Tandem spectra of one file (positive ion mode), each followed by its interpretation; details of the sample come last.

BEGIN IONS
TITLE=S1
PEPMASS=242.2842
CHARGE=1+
242.2844 100 C16H36N+ precursor
57.0704 22 C4H9+
71.0859 17 C5H11+
85.1013 10 C6H13+
END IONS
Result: Composition C16H36N+; not identified further. Class: Organonitrogen compounds. Confidence 1.00. Retention time: 5.3 min.

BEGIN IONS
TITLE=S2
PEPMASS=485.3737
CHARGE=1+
485.3743 100 C30H49N2O3+ precursor
318.2428 38 C20H32NO2+
300.2318 16 C20H30NO+
168.1385 16
467.3634 6 C30H47N2O2+ (loss of H2O)
180.1385 6 C11H18NO+
272.2372 5 C19H30N+
468.3476 4 C30H46NO3+ (loss of NH3)
316.2271 4 C20H30NO2+
317.2587 3 C20H33N2O+
250.2167 3 C16H28NO+
290.2476 3 C19H32NO+
166.1229 3 C10H16NO+
288.2321 2 C19H30NO+
289.2161 2 C19H29O2+
150.1279 2 C10H16N+
110.0601 2 C6H8NO+
220.1697 2 C14H22NO+
71.0859 2 C5H11+
230.1542 2 C15H20NO+
302.2474 2 C20H32NO+
244.1698 1
END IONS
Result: Composition C30H49N2O3+; not identified further. Confidence 0.99. Retention time: 5.2 min.

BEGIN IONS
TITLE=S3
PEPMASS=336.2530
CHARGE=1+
336.2534 100 C20H34NO3+ precursor
308.2581 21 C19H34NO2+ (loss of CO)
180.1385 21 C11H18NO+
168.1385 18
290.2477 9 C19H32NO+ (loss of CH2O2)
318.2428 6 C20H32NO2+ (loss of H2O)
71.0859 4 C5H11+
169.1225 4 C10H17O2+
99.0805 3 C6H11O+
166.1229 3 C10H16NO+
220.1699 2 C14H22NO+
100.1121 2 C6H14N+
110.0602 2 C6H8NO+
192.1749 2 C13H22N+
81.0701 2 C6H9+
150.1280 1 C10H16N+
193.1589 1 C13H21O+
95.0856 1 C7H11+
124.0758 1 C7H10NO+
69.0703 1
169.1418 1
178.1592 1
END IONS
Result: Composition C20H34NO3+; not identified further. Confidence 1.00. Retention time: 5.2 min.

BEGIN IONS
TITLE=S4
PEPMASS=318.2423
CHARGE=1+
318.2427 100 C20H32NO2+ precursor
300.2318 21 C20H30NO+ (loss of H2O)
248.1646 12 C15H22NO2+ (loss of C5H10)
272.2372 3 C19H30N+ (loss of CH2O2)
290.2475 2 C19H32NO+ (loss of CO)
178.1228 2 C11H16NO+
256.1696 1 C17H22NO+ (loss of C3H10O)
154.0500 1
242.1541 1
220.1699 1 C14H22NO+ (loss of C6H10O)
69.0338 1 C4H5O+
230.1541 1 C15H20NO+ (loss of C5H12O)
178.0864 1 C10H12NO2+
230.1906 1
177.0786 1
244.1697 1
277.2136 1
271.1928 1
202.1591 1
108.0808 1
END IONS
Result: Composition C20H32NO2+; not identified further. Confidence 1.00. Retention time: 5.4 min.

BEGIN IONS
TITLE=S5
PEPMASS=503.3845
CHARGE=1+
503.3850 100 C30H51N2O4+ precursor
168.1385 25
318.2428 14 C20H32NO2+
180.1385 12 C11H18NO+
485.3744 12 C30H49N2O3+ (loss of H2O)
300.2318 9 C20H30NO+
290.2476 9 C19H32NO+
336.2533 8 C20H34NO3+
147.0442 8 C9H7O2+
166.1229 8 C10H16NO+
110.0601 7 C6H8NO+
288.2320 6 C19H30NO+
486.3585 6 C30H48NO4+ (loss of NH3)
150.1279 5 C10H16N+
109.1013 5 C8H13+
250.2165 5 C16H28NO+
317.2587 5 C20H33N2O+
69.0703 4 C5H9+
81.0701 4 C6H9+
475.3896 4 C29H51N2O3+ (loss of CO)
100.1121 4 C6H14N+
71.0859 4 C5H11+
END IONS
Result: Composition C30H51N2O4+; not identified further. Confidence 1.00. Retention time: 5.1 min.

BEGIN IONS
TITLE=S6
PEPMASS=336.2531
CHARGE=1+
336.2533 100 C20H34NO3+ precursor
168.1385 57
318.2428 27 C20H32NO2+ (loss of H2O)
180.1384 19 C11H18NO+
192.1749 14 C13H22N+
71.0858 9 C5H11+
169.1225 9 C10H17O2+
99.0805 8 C6H11O+
290.2475 7 C19H32NO+ (loss of CH2O2)
110.0601 6 C6H8NO+
166.1228 5 C10H16NO+
220.1699 4 C14H22NO+
191.1669 3
81.0701 3 C6H9+
300.2318 2
122.0965 2
221.1539 2
69.0702 2
98.0601 2
END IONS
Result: Likely formula C20H33NO3 ([M+H]+, ion C20H34NO3+). Confidence 0.82. Retention time: 5.3 min.

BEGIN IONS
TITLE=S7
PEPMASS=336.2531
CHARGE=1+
336.2532 100 C20H34NO3+ precursor
168.1384 34
180.1384 32 C11H18NO+
318.2427 7 C20H32NO2+ (loss of H2O)
169.1224 7 C10H17O2+
71.0858 6 C5H11+
308.2579 5 C19H34NO2+ (loss of CO)
99.0805 5 C6H11O+
110.0601 4 C6H8NO+
166.1228 4 C10H16NO+
220.1699 3 C14H22NO+
192.1748 2 C13H22N+
290.2475 2 C19H32NO+ (loss of CH2O2)
124.0758 2 C7H10NO+
81.0701 2 C6H9+
221.1539 1 C14H21O2+
193.1588 1 C13H21O+
266.1749 1
98.0601 1
222.1855 1
238.1803 1
123.1169 1
END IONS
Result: Composition C20H34NO3+; not identified further. Confidence 1.00. Retention time: 5.1 min.

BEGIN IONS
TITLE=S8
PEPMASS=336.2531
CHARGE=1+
336.2533 100 C20H34NO3+ precursor
168.1385 28
318.2427 10 C20H32NO2+ (loss of H2O)
180.1384 9 C11H18NO+
71.0859 7 C5H11+
169.1225 5 C10H17O2+
99.0805 5 C6H11O+
166.1228 4 C10H16NO+
220.1699 4 C14H22NO+
250.2166 3 C16H28NO+ (loss of C4H6O2)
238.1803 3 C14H24NO2+ (loss of C6H10O)
306.2424 3 C19H32NO2+ (loss of CH2O)
110.0601 3 C6H8NO+
81.0701 3 C6H9+
192.1749 2 C13H22N+
152.1435 2 C10H18N+
98.0601 2 C5H8NO+
150.1279 2 C10H16N+
69.0703 2 C5H9+
154.1591 2 C10H20N+
290.2475 2 C19H32NO+ (loss of CH2O2)
169.1418 1
END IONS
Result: Composition C20H34NO3+; not identified further. Confidence 1.00. Retention time: 5.3 min.

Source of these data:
Organism or sample type: Methylobacter tundripaludum
MS platform: Q-Exactive
Preparation in this study: Q-Exactive LC-MS/MS with collision energy 15 or stepped; HPLC fractions of extract re-analysed.
Study: Methylobacter Natural Product Discovery
Accession: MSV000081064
